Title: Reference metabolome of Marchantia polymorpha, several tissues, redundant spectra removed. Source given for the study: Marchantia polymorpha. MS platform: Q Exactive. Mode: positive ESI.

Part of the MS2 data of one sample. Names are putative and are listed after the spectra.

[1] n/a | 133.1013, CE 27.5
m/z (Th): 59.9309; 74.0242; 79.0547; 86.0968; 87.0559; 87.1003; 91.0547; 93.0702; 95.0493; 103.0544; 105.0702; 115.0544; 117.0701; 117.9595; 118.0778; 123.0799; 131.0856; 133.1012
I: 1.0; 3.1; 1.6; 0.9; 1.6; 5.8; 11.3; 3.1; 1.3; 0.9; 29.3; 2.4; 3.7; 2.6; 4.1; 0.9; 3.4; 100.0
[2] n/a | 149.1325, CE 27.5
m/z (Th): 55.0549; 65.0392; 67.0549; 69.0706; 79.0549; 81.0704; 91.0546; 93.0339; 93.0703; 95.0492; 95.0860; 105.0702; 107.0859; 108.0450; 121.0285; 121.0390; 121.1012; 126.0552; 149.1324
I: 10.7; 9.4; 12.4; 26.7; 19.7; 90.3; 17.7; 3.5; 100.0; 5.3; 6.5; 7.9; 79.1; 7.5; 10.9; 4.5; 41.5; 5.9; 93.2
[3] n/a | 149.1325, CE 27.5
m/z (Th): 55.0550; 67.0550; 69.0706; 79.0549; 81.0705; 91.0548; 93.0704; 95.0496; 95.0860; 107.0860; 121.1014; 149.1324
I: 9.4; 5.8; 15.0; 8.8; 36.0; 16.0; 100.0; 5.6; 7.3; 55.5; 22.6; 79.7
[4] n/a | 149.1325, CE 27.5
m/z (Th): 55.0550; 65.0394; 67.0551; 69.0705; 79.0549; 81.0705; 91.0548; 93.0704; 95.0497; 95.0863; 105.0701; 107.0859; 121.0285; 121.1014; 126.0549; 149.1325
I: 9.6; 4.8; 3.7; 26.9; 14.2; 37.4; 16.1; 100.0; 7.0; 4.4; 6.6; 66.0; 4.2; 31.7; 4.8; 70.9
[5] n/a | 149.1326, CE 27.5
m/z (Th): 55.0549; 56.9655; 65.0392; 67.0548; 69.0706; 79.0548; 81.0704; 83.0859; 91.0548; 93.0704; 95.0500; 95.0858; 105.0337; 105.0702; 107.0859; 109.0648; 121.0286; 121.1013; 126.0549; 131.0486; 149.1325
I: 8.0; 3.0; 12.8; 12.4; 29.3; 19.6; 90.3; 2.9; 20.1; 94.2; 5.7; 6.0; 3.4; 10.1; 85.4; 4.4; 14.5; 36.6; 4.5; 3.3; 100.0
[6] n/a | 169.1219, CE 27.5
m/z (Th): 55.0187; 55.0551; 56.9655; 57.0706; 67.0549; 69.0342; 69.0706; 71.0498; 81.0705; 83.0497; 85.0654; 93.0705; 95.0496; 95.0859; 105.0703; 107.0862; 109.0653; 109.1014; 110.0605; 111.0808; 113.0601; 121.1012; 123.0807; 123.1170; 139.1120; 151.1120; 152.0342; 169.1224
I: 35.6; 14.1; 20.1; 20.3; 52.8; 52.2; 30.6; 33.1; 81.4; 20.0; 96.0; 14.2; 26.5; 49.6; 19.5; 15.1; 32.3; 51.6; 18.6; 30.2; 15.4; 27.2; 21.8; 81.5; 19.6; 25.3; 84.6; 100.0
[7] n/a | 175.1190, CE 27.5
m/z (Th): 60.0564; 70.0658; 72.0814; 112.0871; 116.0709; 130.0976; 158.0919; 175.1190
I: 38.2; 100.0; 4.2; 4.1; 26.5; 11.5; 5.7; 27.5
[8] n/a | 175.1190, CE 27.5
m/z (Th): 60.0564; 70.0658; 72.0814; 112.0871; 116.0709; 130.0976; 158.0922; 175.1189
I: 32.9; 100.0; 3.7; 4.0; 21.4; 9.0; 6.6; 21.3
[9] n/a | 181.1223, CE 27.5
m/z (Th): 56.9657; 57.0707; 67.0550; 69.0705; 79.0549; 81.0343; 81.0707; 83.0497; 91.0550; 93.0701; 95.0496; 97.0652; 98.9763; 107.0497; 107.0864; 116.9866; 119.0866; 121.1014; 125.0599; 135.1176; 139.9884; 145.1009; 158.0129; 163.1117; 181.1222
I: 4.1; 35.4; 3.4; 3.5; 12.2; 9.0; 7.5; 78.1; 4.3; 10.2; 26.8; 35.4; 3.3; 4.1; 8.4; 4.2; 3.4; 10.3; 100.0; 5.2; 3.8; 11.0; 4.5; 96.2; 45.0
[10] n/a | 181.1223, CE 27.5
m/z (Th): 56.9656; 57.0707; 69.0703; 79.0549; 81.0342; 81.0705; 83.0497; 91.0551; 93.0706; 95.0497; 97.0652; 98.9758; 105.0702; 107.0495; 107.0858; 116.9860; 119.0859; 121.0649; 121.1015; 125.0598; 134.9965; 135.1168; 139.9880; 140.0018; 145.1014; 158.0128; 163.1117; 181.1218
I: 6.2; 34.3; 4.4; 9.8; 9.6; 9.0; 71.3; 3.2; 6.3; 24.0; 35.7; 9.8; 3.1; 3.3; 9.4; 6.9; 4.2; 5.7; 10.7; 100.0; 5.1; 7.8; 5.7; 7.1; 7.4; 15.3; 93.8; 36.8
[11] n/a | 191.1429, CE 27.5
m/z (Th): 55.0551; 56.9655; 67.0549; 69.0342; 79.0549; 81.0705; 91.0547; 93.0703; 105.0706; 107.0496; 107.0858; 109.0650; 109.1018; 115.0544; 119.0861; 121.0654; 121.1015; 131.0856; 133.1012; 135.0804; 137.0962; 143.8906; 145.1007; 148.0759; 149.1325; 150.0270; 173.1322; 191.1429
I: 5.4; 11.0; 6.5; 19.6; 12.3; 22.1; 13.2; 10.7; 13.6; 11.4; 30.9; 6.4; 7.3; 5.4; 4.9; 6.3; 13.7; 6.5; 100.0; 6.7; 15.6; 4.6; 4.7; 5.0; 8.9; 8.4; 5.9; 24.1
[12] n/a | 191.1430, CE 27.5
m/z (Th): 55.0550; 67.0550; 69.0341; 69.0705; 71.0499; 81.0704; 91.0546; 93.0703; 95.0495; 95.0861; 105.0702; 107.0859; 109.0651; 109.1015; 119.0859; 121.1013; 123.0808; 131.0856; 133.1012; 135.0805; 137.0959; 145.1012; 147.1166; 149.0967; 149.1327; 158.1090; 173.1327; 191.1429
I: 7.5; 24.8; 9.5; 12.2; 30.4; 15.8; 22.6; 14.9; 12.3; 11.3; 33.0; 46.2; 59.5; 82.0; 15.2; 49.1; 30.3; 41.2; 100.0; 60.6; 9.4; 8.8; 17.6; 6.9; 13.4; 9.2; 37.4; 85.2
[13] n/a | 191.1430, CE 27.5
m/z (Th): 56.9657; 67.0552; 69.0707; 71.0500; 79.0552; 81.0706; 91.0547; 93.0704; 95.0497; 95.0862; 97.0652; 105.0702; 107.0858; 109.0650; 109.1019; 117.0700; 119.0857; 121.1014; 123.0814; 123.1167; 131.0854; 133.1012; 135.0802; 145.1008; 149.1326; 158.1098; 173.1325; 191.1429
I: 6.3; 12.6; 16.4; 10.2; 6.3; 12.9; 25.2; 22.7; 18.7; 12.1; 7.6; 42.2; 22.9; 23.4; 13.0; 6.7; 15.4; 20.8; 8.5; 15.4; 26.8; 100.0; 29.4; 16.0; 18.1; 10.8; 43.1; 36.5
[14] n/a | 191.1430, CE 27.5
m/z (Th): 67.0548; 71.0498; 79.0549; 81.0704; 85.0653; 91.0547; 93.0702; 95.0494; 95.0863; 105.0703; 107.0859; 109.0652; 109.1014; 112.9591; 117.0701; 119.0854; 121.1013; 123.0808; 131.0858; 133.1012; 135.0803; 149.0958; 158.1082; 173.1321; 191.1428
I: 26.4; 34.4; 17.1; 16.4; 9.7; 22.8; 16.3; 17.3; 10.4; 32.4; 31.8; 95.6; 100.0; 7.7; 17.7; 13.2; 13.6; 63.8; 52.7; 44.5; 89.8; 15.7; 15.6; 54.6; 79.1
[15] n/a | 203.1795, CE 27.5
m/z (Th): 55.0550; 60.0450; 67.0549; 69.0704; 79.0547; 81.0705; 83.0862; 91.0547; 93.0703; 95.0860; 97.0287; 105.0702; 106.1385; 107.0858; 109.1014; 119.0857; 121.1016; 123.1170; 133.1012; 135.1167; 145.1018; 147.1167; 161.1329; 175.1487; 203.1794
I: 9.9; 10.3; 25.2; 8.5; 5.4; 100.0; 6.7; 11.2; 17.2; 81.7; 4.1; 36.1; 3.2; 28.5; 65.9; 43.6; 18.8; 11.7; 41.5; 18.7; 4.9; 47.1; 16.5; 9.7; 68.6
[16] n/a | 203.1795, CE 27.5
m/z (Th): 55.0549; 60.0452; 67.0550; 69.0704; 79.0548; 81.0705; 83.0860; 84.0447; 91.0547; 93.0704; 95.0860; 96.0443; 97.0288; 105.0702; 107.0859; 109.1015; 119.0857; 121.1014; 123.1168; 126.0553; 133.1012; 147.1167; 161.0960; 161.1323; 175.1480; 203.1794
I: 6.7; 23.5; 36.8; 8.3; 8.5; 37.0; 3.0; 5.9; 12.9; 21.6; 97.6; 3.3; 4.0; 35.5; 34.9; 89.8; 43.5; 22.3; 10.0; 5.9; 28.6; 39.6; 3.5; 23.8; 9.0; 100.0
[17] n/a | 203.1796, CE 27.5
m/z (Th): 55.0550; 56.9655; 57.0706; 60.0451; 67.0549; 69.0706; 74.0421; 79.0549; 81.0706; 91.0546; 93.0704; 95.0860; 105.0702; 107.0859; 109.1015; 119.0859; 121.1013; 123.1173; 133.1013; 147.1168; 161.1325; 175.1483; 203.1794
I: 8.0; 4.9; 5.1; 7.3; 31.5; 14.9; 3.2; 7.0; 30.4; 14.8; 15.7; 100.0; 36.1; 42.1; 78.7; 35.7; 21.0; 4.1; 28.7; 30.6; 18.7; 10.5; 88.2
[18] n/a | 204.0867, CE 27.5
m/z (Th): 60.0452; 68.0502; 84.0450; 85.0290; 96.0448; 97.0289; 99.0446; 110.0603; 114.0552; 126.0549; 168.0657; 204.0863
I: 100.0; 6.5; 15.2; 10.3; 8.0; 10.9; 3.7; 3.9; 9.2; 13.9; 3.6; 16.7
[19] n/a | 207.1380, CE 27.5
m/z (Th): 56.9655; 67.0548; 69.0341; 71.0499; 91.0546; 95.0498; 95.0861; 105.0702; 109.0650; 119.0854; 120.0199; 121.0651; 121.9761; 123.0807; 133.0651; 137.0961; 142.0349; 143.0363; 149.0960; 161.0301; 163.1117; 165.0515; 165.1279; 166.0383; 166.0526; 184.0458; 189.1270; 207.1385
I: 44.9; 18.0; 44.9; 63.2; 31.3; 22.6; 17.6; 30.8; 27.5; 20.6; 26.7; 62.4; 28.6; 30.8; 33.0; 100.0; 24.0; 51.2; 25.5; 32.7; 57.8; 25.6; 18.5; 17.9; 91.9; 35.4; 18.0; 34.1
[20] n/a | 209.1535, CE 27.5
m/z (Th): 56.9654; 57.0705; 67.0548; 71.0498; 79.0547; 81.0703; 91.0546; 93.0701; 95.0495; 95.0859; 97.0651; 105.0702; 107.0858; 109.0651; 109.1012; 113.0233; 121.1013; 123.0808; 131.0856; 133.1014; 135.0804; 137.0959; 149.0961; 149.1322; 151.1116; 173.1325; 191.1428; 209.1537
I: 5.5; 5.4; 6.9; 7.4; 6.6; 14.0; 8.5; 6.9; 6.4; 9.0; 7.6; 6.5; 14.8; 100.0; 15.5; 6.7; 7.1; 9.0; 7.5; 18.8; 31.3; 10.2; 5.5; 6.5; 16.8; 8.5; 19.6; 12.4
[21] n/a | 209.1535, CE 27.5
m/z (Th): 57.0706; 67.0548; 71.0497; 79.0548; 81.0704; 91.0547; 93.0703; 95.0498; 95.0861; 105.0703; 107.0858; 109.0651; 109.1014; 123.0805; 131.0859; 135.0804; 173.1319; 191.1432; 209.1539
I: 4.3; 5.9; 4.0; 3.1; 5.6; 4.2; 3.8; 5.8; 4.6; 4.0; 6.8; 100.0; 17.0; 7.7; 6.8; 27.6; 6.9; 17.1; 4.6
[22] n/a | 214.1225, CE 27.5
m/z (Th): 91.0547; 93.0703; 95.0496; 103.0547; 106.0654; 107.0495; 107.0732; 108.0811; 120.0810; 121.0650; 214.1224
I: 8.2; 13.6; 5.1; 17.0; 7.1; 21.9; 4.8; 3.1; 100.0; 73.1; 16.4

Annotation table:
1 (133.1013): The ion is C10H13+.
Fragment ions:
- 79.0547: C6H7+ (C4H6 lost)
- 91.0547: C7H7+ (C3H6 lost)
- 93.0702: C7H9+ (C3H4 lost)
- 105.0702: C8H9+ (C2H4 lost)
- 117.0701: C9H9+ (CH4 lost)
- 118.0778: C9H10+•
- 133.1012: C10H13+ (precursor)
2 (149.1325): The ion is C11H17+.
Fragment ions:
- 55.0549: C4H7+ (C7H10 lost)
- 65.0392: C5H5+ (C6H12 lost)
- 67.0549: C5H7+ (C6H10 lost)
- 69.0706: C5H9+ (C6H8 lost)
- 79.0549: C6H7+ (C5H10 lost)
- 81.0704: C6H9+ (C5H8 lost)
- 91.0546: C7H7+ (C4H10 lost)
- 93.0703: C7H9+ (C4H8 lost)
- 95.0860: C7H11+ (C4H6 lost)
- 105.0702: C8H9+ (C3H8 lost)
- 107.0859: C8H11+ (C3H6 lost)
- 121.1012: C9H13+ (C2H4 lost)
- 149.1324: C11H17+ (precursor)
3 (149.1325): The ion is C11H17+. Confidence 1.00.
Fragment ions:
- 55.0550: C4H7+ (C7H10 lost)
- 67.0550: C5H7+ (C6H10 lost)
- 69.0706: C5H9+ (C6H8 lost)
- 79.0549: C6H7+ (C5H10 lost)
- 81.0705: C6H9+ (C5H8 lost)
- 91.0548: C7H7+ (C4H10 lost)
- 93.0704: C7H9+ (C4H8 lost)
- 95.0860: C7H11+ (C4H6 lost)
- 107.0860: C8H11+ (C3H6 lost)
- 121.1014: C9H13+ (C2H4 lost)
- 149.1324: C11H17+ (precursor)
4 (149.1325): The ion is C11H17+. Confidence 1.00.
Fragment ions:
- 55.0550: C4H7+ (C7H10 lost)
- 65.0394: C5H5+ (C6H12 lost)
- 69.0705: C5H9+ (C6H8 lost)
- 79.0549: C6H7+ (C5H10 lost)
- 81.0705: C6H9+ (C5H8 lost)
- 91.0548: C7H7+ (C4H10 lost)
- 93.0704: C7H9+ (C4H8 lost)
- 95.0863: C7H11+ (C4H6 lost)
- 105.0701: C8H9+ (C3H8 lost)
- 107.0859: C8H11+ (C3H6 lost)
- 121.1014: C9H13+ (C2H4 lost)
- 149.1325: C11H17+ (precursor)
5 (149.1326): The ion is C11H17+. Confidence 1.00.
Fragment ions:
- 55.0549: C4H7+ (C7H10 lost)
- 65.0392: C5H5+ (C6H12 lost)
- 67.0548: C5H7+ (C6H10 lost)
- 69.0706: C5H9+ (C6H8 lost)
- 79.0548: C6H7+ (C5H10 lost)
- 81.0704: C6H9+ (C5H8 lost)
- 91.0548: C7H7+ (C4H10 lost)
- 93.0704: C7H9+ (C4H8 lost)
- 95.0858: C7H11+ (C4H6 lost)
- 105.0702: C8H9+ (C3H8 lost)
- 107.0859: C8H11+ (C3H6 lost)
- 121.1013: C9H13+ (C2H4 lost)
- 149.1325: C11H17+ (precursor)
6 (169.1219): The ion is C10H17O2+. Confidence 0.99.
Fragment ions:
- 55.0187: C3H3O+ (C7H14O lost)
- 55.0551: C4H7+ (C6H10O2 lost)
- 57.0706: C4H9+ (C6H8O2 lost)
- 67.0549: C5H7+ (C5H10O2 lost)
- 69.0342: C4H5O+ (C6H12O lost)
- 69.0706: C5H9+ (C5H8O2 lost)
- 71.0498: C4H7O+ (C6H10O lost)
- 81.0705: C6H9+ (C4H8O2 lost)
- 83.0497: C5H7O+ (C5H10O lost)
- 85.0654: C5H9O+ (C5H8O lost)
- 93.0705: C7H9+ (C3H8O2 lost)
- 95.0496: C6H7O+ (C4H10O lost)
- 95.0859: C7H11+ (C3H6O2 lost)
- 105.0703: C8H9+ (C2H8O2 lost)
- 107.0862: C8H11+ (C2H6O2 lost)
- 109.0653: C7H9O+ (C3H8O lost)
- 109.1014: C8H13+ (C2H4O2 lost)
- 111.0808: C7H11O+ (C3H6O lost)
- 113.0601: C6H9O2+ (C4H8 lost)
- 121.1012: C9H13+ (CH4O2 lost)
- 123.0807: C8H11O+ (C2H6O lost)
- 123.1170: C9H15+ (CH2O2 lost)
- 139.1120: C9H15O+ (CH2O lost)
- 151.1120: C10H15O+ (H2O lost)
- 169.1224: C10H17O2+ (precursor)
7 (175.1190): Putatively Arginine (C6H14N4O2, [M+H]+): NC(=N)NCCCC(N)C(=O)O. Class: Organic acids and derivatives > Carboxylic acids and derivatives.
Fragment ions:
- 70.0658: C4H8N+ (C2H7N3O2 lost)
- 72.0814: C4H10N+ (C2H5N3O2 lost)
- 112.0871: C5H10N3+ (CH5NO2 lost)
- 116.0709: C5H10NO2+ (piece *CCCC(N)C(=O)O)
- 130.0976: C5H12N3O+ (CH3NO lost)
- 158.0919: C6H12N3O2+ (NH3 lost)
- 175.1190: C6H15N4O2+ (precursor)
8 (175.1190): Neutral formula C6H14N4O2 ([M+H]+); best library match Arginine, SMILES N=C(N)NCCCC(N)C(=O)O. Class: Carboxylic acids and derivatives.
Fragment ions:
- 70.0658: C4H8N+ (C2H7N3O2 lost)
- 72.0814: C4H10N+ (C2H5N3O2 lost)
- 112.0871: C5H10N3+ (CH5NO2 lost)
- 116.0709: C5H10NO2+ (piece *CCCC(N)C(=O)O)
- 130.0976: C5H12N3O+ (CH3NO lost)
- 158.0922: C6H12N3O2+ (NH3 lost)
- 175.1189: C6H15N4O2+ (precursor)
9 (181.1223): The ion is C11H17O2+.
Fragment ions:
- 57.0707: C4H9+ (C7H8O2 lost)
- 79.0549: C6H7+ (C5H10O2 lost)
- 81.0343: C5H5O+ (C6H12O lost)
- 81.0707: C6H9+ (C5H8O2 lost)
- 83.0497: C5H7O+ (C6H10O lost)
- 91.0550: C7H7+ (C4H10O2 lost)
- 93.0701: C7H9+ (C4H8O2 lost)
- 95.0496: C6H7O+ (C5H10O lost)
- 97.0652: C6H9O+ (C5H8O lost)
- 107.0497: C7H7O+ (C4H10O lost)
- 107.0864: C8H11+ (C3H6O2 lost)
- 121.1014: C9H13+ (C2H4O2 lost)
- 125.0599: C7H9O2+ (C4H8 lost)
- 135.1176: C10H15+ (CH2O2 lost)
- 145.1009: C11H13+ (2 H2O lost)
- 163.1117: C11H15O+ (H2O lost)
- 181.1222: C11H17O2+ (precursor)
10 (181.1223): The ion is C11H17O2+.
Fragment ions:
- 57.0707: C4H9+ (C7H8O2 lost)
- 69.0703: C5H9+ (C6H8O2 lost)
- 79.0549: C6H7+ (C5H10O2 lost)
- 81.0342: C5H5O+ (C6H12O lost)
- 81.0705: C6H9+ (C5H8O2 lost)
- 83.0497: C5H7O+ (C6H10O lost)
- 93.0706: C7H9+ (C4H8O2 lost)
- 95.0497: C6H7O+ (C5H10O lost)
- 97.0652: C6H9O+ (C5H8O lost)
- 107.0858: C8H11+ (C3H6O2 lost)
- 119.0859: C9H11+ (C2H6O2 lost)
- 121.0649: C8H9O+ (C3H8O lost)
- 121.1015: C9H13+ (C2H4O2 lost)
- 125.0598: C7H9O2+ (C4H8 lost)
- 135.1168: C10H15+ (CH2O2 lost)
- 145.1014: C11H13+ (2 H2O lost)
- 163.1117: C11H15O+ (H2O lost)
- 181.1218: C11H17O2+ (precursor)
11 (191.1429): The ion is C13H19O+.
Fragment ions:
- 55.0551: C4H7+ (C9H12O lost)
- 67.0549: C5H7+ (C8H12O lost)
- 69.0342: C4H5O+ (C9H14 lost)
- 79.0549: C6H7+ (C7H12O lost)
- 81.0705: C6H9+ (C7H10O lost)
- 91.0547: C7H7+ (C6H12O lost)
- 93.0703: C7H9+ (C6H10O lost)
- 105.0706: C8H9+ (C5H10O lost)
- 107.0496: C7H7O+ (C6H12 lost)
- 107.0858: C8H11+ (C5H8O lost)
- 109.0650: C7H9O+ (C6H10 lost)
- 109.1018: C8H13+ (C5H6O lost)
- 119.0861: C9H11+ (C4H8O lost)
- 121.0654: C8H9O+ (C5H10 lost)
- 121.1015: C9H13+ (C4H6O lost)
- 131.0856: C10H11+ (C3H8O lost)
- 133.1012: C10H13+ (C3H6O lost)
- 135.0804: C9H11O+ (C4H8 lost)
- 137.0962: C9H13O+ (C4H6 lost)
- 145.1007: C11H13+ (C2H6O lost)
- 149.1325: C11H17+ (C2H2O lost)
- 173.1322: C13H17+ (H2O lost)
- 191.1429: C13H19O+ (precursor)
12 (191.1430): The ion is C13H19O+.
Ranked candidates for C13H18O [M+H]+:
- 4-(2,6,6-trimethylcyclohex-2-en-1-ylidene)but-3-en-2-one, CC(=O)C=C=C1C(C)=CCCC1(C)C: 0.23
- 4-(6,6-dimethyl-2-bicyclo[3.1.1]hept-2-enyl)but-3-en-2-one, CC(=O)C=CC1=CCC2CC1C2(C)C: 0.08
- not listed: 0.69
Fragment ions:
- 55.0550: C4H7+ (C9H12O lost)
- 67.0550: C5H7+ (C8H12O lost)
- 69.0341: C4H5O+ (C9H14 lost)
- 69.0705: C5H9+ (C8H10O lost)
- 71.0499: C4H7O+ (C9H12 lost)
- 81.0704: C6H9+ (C7H10O lost)
- 91.0546: C7H7+ (C6H12O lost)
- 93.0703: C7H9+ (C6H10O lost)
- 95.0495: C6H7O+ (C7H12 lost)
- 95.0861: C7H11+ (C6H8O lost)
- 105.0702: C8H9+ (C5H10O lost)
- 107.0859: C8H11+ (C5H8O lost)
- 109.0651: C7H9O+ (C6H10 lost)
- 109.1015: C8H13+ (C5H6O lost)
- 119.0859: C9H11+ (C4H8O lost)
- 121.1013: C9H13+ (C4H6O lost)
- 123.0808: C8H11O+ (C5H8 lost)
- 131.0856: C10H11+ (C3H8O lost)
- 133.1012: C10H13+ (C3H6O lost)
- 135.0805: C9H11O+ (C4H8 lost)
- 137.0959: C9H13O+ (C4H6 lost)
- 145.1012: C11H13+ (C2H6O lost)
- 147.1166: C11H15+ (C2H4O lost)
- 149.0967: C10H13O+ (C3H6 lost)
- 149.1327: C11H17+ (C2H2O lost)
- 173.1327: C13H17+ (H2O lost)
- 191.1429: C13H19O+ (precursor)
13 (191.1430): The ion is C13H19O+.
Fragment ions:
- 67.0552: C5H7+ (C8H12O lost)
- 69.0707: C5H9+ (C8H10O lost)
- 71.0500: C4H7O+ (C9H12 lost)
- 79.0552: C6H7+ (C7H12O lost)
- 81.0706: C6H9+ (C7H10O lost)
- 91.0547: C7H7+ (C6H12O lost)
- 93.0704: C7H9+ (C6H10O lost)
- 95.0497: C6H7O+ (C7H12 lost)
- 95.0862: C7H11+ (C6H8O lost)
- 97.0652: C6H9O+ (C7H10 lost)
- 105.0702: C8H9+ (C5H10O lost)
- 107.0858: C8H11+ (C5H8O lost)
- 109.0650: C7H9O+ (C6H10 lost)
- 109.1019: C8H13+ (C5H6O lost)
- 117.0700: C9H9+ (C4H10O lost)
- 119.0857: C9H11+ (C4H8O lost)
- 121.1014: C9H13+ (C4H6O lost)
- 123.0814: C8H11O+ (C5H8 lost)
- 123.1167: C9H15+ (C4H4O lost)
- 131.0854: C10H11+ (C3H8O lost)
- 133.1012: C10H13+ (C3H6O lost)
- 135.0802: C9H11O+ (C4H8 lost)
- 145.1008: C11H13+ (C2H6O lost)
- 149.1326: C11H17+ (C2H2O lost)
- 158.1098: C12H14+•
- 173.1325: C13H17+ (H2O lost)
- 191.1429: C13H19O+ (precursor)
14 (191.1430): The ion is C13H19O+.
Ranked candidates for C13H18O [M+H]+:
- 4-(2,6,6-trimethylcyclohex-2-en-1-ylidene)but-3-en-2-one, CC(=O)C=C=C1C(C)=CCCC1(C)C: 0.23
- 4-(6,6-dimethyl-2-bicyclo[3.1.1]hept-2-enyl)but-3-en-2-one, CC(=O)C=CC1=CCC2CC1C2(C)C: 0.08
- not listed: 0.69
Fragment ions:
- 67.0548: C5H7+ (C8H12O lost)
- 71.0498: C4H7O+ (C9H12 lost)
- 79.0549: C6H7+ (C7H12O lost)
- 81.0704: C6H9+ (C7H10O lost)
- 85.0653: C5H9O+ (C8H10 lost)
- 91.0547: C7H7+ (C6H12O lost)
- 93.0702: C7H9+ (C6H10O lost)
- 95.0494: C6H7O+ (C7H12 lost)
- 95.0863: C7H11+ (C6H8O lost)
- 105.0703: C8H9+ (C5H10O lost)
- 107.0859: C8H11+ (C5H8O lost)
- 109.0652: C7H9O+ (C6H10 lost)
- 109.1014: C8H13+ (C5H6O lost)
- 117.0701: C9H9+ (C4H10O lost)
- 119.0854: C9H11+ (C4H8O lost)
- 121.1013: C9H13+ (C4H6O lost)
- 123.0808: C8H11O+ (C5H8 lost)
- 131.0858: C10H11+ (C3H8O lost)
- 133.1012: C10H13+ (C3H6O lost)
- 135.0803: C9H11O+ (C4H8 lost)
- 149.0958: C10H13O+ (C3H6 lost)
- 173.1321: C13H17+ (H2O lost)
- 191.1428: C13H19O+ (precursor)
15 (203.1795): The ion is C15H23+.
Fragment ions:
- 55.0550: C4H7+ (C11H16 lost)
- 67.0549: C5H7+ (C10H16 lost)
- 69.0704: C5H9+ (C10H14 lost)
- 79.0547: C6H7+ (C9H16 lost)
- 81.0705: C6H9+ (C9H14 lost)
- 83.0862: C6H11+ (C9H12 lost)
- 91.0547: C7H7+ (C8H16 lost)
- 93.0703: C7H9+ (C8H14 lost)
- 95.0860: C7H11+ (C8H12 lost)
- 105.0702: C8H9+ (C7H14 lost)
- 107.0858: C8H11+ (C7H12 lost)
- 109.1014: C8H13+ (C7H10 lost)
- 119.0857: C9H11+ (C6H12 lost)
- 121.1016: C9H13+ (C6H10 lost)
- 123.1170: C9H15+ (C6H8 lost)
- 133.1012: C10H13+ (C5H10 lost)
- 135.1167: C10H15+ (C5H8 lost)
- 145.1018: C11H13+ (C4H10 lost)
- 147.1167: C11H15+ (C4H8 lost)
- 161.1329: C12H17+ (C3H6 lost)
- 175.1487: C13H19+ (C2H4 lost)
- 203.1794: C15H23+ (precursor)
16 (203.1795): The ion is C15H23+. Confidence 1.00.
Fragment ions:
- 55.0549: C4H7+ (C11H16 lost)
- 67.0550: C5H7+ (C10H16 lost)
- 69.0704: C5H9+ (C10H14 lost)
- 79.0548: C6H7+ (C9H16 lost)
- 81.0705: C6H9+ (C9H14 lost)
- 91.0547: C7H7+ (C8H16 lost)
- 93.0704: C7H9+ (C8H14 lost)
- 95.0860: C7H11+ (C8H12 lost)
- 105.0702: C8H9+ (C7H14 lost)
- 107.0859: C8H11+ (C7H12 lost)
- 109.1015: C8H13+ (C7H10 lost)
- 119.0857: C9H11+ (C6H12 lost)
- 121.1014: C9H13+ (C6H10 lost)
- 123.1168: C9H15+ (C6H8 lost)
- 133.1012: C10H13+ (C5H10 lost)
- 147.1167: C11H15+ (C4H8 lost)
- 161.1323: C12H17+ (C3H6 lost)
- 175.1480: C13H19+ (C2H4 lost)
- 203.1794: C15H23+ (precursor)
17 (203.1796): The ion is C15H23+.
Fragment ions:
- 55.0550: C4H7+ (C11H16 lost)
- 57.0706: C4H9+ (C11H14 lost)
- 67.0549: C5H7+ (C10H16 lost)
- 69.0706: C5H9+ (C10H14 lost)
- 79.0549: C6H7+ (C9H16 lost)
- 81.0706: C6H9+ (C9H14 lost)
- 91.0546: C7H7+ (C8H16 lost)
- 93.0704: C7H9+ (C8H14 lost)
- 95.0860: C7H11+ (C8H12 lost)
- 105.0702: C8H9+ (C7H14 lost)
- 107.0859: C8H11+ (C7H12 lost)
- 109.1015: C8H13+ (C7H10 lost)
- 119.0859: C9H11+ (C6H12 lost)
- 121.1013: C9H13+ (C6H10 lost)
- 123.1173: C9H15+ (C6H8 lost)
- 133.1013: C10H13+ (C5H10 lost)
- 147.1168: C11H15+ (C4H8 lost)
- 161.1325: C12H17+ (C3H6 lost)
- 175.1483: C13H19+ (C2H4 lost)
- 203.1794: C15H23+ (precursor)
18 (204.0867): The ion is C8H14NO5+. Class: Organooxygen compounds.
Fragment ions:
- 60.0452: C2H6NO+ (C6H8O4 lost)
- 68.0502: C4H6N+ (C4H8O5 lost)
- 84.0450: C4H6NO+ (C4H8O4 lost)
- 85.0290: C4H5O2+ (C4H9NO3 lost)
- 96.0448: C5H6NO+ (C3H8O4 lost)
- 97.0289: C5H5O2+ (C3H9NO3 lost)
- 114.0552: C5H8NO2+ (C3H6O3 lost)
- 126.0549: C6H8NO2+ (C2H6O3 lost)
- 204.0863: C8H14NO5+ (precursor)
19 (207.1380): The ion is C13H19O2+.
Ranked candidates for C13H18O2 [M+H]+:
- CC1=CCC2(O1)C(C)=CC(=O)CC2(C)C: 0.15
- (4a-methyl-4,5,6,7-tetrahydro-3H-naphthalen-2-yl) acetate, CC(=O)OC1=CC2=CCCCC2(C)CC1: 0.04
- alpha-3-Oxo-damascone, CC=CC(=O)C1C(C)=CC(=O)CC1(C)C: 0.03
- not listed: 0.78
Fragment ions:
- 67.0548: C5H7+ (C8H12O2 lost)
- 69.0341: C4H5O+ (C9H14O lost)
- 71.0499: C4H7O+ (C9H12O lost)
- 91.0546: C7H7+ (C6H12O2 lost)
- 95.0498: C6H7O+ (C7H12O lost)
- 95.0861: C7H11+ (C6H8O2 lost)
- 105.0702: C8H9+ (C5H10O2 lost)
- 109.0650: C7H9O+ (C6H10O lost)
- 119.0854: C9H11+ (C4H8O2 lost)
- 121.0651: C8H9O+ (C5H10O lost)
- 123.0807: C8H11O+ (C5H8O lost)
- 133.0651: C9H9O+ (C4H10O lost)
- 137.0961: C9H13O+ (C4H6O lost)
- 149.0960: C10H13O+ (C3H6O lost)
- 163.1117: C11H15O+ (C2H4O lost)
- 165.1279: C11H17O+ (C2H2O lost)
- 189.1270: C13H17O+ (H2O lost)
- 207.1385: C13H19O2+ (precursor)
20 (209.1535): The ion is C13H21O2+. Confidence 1.00.
Fragment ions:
- 57.0705: C4H9+ (C9H12O2 lost)
- 67.0548: C5H7+ (C8H14O2 lost)
- 71.0498: C4H7O+ (C9H14O lost)
- 79.0547: C6H7+ (C7H14O2 lost)
- 81.0703: C6H9+ (C7H12O2 lost)
- 91.0546: C7H7+ (C6H14O2 lost)
- 93.0701: C7H9+ (C6H12O2 lost)
- 95.0495: C6H7O+ (C7H14O lost)
- 95.0859: C7H11+ (C6H10O2 lost)
- 97.0651: C6H9O+ (C7H12O lost)
- 105.0702: C8H9+ (C5H12O2 lost)
- 107.0858: C8H11+ (C5H10O2 lost)
- 109.0651: C7H9O+ (C6H12O lost)
- 109.1012: C8H13+ (C5H8O2 lost)
- 121.1013: C9H13+ (C4H8O2 lost)
- 123.0808: C8H11O+ (C5H10O lost)
- 131.0856: C10H11+ (C3H10O2 lost)
- 133.1014: C10H13+ (C3H8O2 lost)
- 135.0804: C9H11O+ (C4H10O lost)
- 137.0959: C9H13O+ (C4H8O lost)
- 149.0961: C10H13O+ (C3H8O lost)
- 149.1322: C11H17+ (C2H4O2 lost)
- 151.1116: C10H15O+ (C3H6O lost)
- 173.1325: C13H17+ (2 H2O lost)
- 191.1428: C13H19O+ (H2O lost)
- 209.1537: C13H21O2+ (precursor)
21 (209.1535): The ion is C13H21O2+. Confidence 1.00.
Fragment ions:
- 57.0706: C4H9+ (C9H12O2 lost)
- 67.0548: C5H7+ (C8H14O2 lost)
- 71.0497: C4H7O+ (C9H14O lost)
- 81.0704: C6H9+ (C7H12O2 lost)
- 91.0547: C7H7+ (C6H14O2 lost)
- 95.0498: C6H7O+ (C7H14O lost)
- 95.0861: C7H11+ (C6H10O2 lost)
- 105.0703: C8H9+ (C5H12O2 lost)
- 107.0858: C8H11+ (C5H10O2 lost)
- 109.0651: C7H9O+ (C6H12O lost)
- 109.1014: C8H13+ (C5H8O2 lost)
- 123.0805: C8H11O+ (C5H10O lost)
- 131.0859: C10H11+ (C3H10O2 lost)
- 135.0804: C9H11O+ (C4H10O lost)
- 191.1432: C13H19O+ (H2O lost)
- 209.1539: C13H21O2+ (precursor)
22 (214.1225): C14H16NO+; most likely C14H15NO as [M+H]+. No structure assigned. Class: Stilbenes.
Ranked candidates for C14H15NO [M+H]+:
- 4-[2-(2-aminophenyl)ethyl]phenol, Nc1ccccc1CCc1ccc(O)cc1: 0.13
- 4-[2-(4-aminophenyl)ethyl]phenol, Nc1ccc(CCc2ccc(O)cc2)cc1: 0.03
- not listed: 0.84
Fragment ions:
- 91.0547: C7H7+ (C7H9NO lost)
- 93.0703: C7H9+ (C7H7NO lost)
- 95.0496: C6H7O+ (C8H9N lost)
- 103.0547: C8H7+ (C6H9NO lost)
- 106.0654: C7H8N+ (C7H8O lost)
- 107.0495: C7H7O+ (C7H9N lost)
- 120.0810: C8H10N+ (C6H6O lost)
- 121.0650: C8H9O+ (C6H7N lost)
- 214.1224: C14H16NO+ (precursor)
